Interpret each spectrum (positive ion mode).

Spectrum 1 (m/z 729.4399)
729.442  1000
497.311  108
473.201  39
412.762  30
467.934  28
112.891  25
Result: Not annotated. Observed at 11.1 min.

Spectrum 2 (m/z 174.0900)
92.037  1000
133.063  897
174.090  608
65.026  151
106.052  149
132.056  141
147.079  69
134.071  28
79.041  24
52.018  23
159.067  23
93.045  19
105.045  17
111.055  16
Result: Unassigned. Observed at 11.3 min.

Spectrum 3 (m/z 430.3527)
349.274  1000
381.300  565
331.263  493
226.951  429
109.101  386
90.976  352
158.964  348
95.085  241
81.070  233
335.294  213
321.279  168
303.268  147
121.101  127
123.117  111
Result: C24H48NO5+; most likely C24H44O5 as [M+NH4]+. No structure assigned. Observed at 11.4 min.
Annotated peaks: 81.070: C6H9+; 95.085: C7H11+; 109.101: C8H13+; 121.101: C9H13+; 123.117: C9H15+; 303.268: C21H35O+ loss of C3H13NO4; 321.279: C21H37O2+ loss of C3H11NO3; 331.263: C22H35O2+ loss of C2H13NO3; 335.294: C22H39O2+ loss of C2H9NO3; 349.274: C22H37O3+ loss of C2H11NO2; 381.300: C23H41O4+ loss of CH7NO

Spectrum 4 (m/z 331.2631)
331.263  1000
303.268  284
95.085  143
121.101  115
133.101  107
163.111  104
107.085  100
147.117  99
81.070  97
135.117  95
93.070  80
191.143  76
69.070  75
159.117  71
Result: Ion formula C22H35O2+; adduct and structure open. Observed at 11.5 min.
Annotated peaks: 69.070: C5H9+; 81.070: C6H9+; 93.070: C7H9+; 95.085: C7H11+; 107.085: C8H11+; 121.101: C9H13+; 133.101: C10H13+ loss of C12H22O2; 135.117: C10H15+ loss of C12H20O2; 147.117: C11H15+ loss of C11H20O2; 159.117: C12H15+ loss of C10H20O2; 163.111: C11H15O+ loss of C11H20O; 191.143: C13H19O+ loss of C9H16O; 303.268: C21H35O+ loss of CO; 331.263: precursor

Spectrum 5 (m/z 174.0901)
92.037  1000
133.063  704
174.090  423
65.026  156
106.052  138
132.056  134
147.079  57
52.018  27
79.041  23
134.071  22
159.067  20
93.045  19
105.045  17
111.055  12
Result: Unassigned. Observed at 11.6 min.

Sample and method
Mass spectrometer: Orbitrap Fusion Lumos
Preparation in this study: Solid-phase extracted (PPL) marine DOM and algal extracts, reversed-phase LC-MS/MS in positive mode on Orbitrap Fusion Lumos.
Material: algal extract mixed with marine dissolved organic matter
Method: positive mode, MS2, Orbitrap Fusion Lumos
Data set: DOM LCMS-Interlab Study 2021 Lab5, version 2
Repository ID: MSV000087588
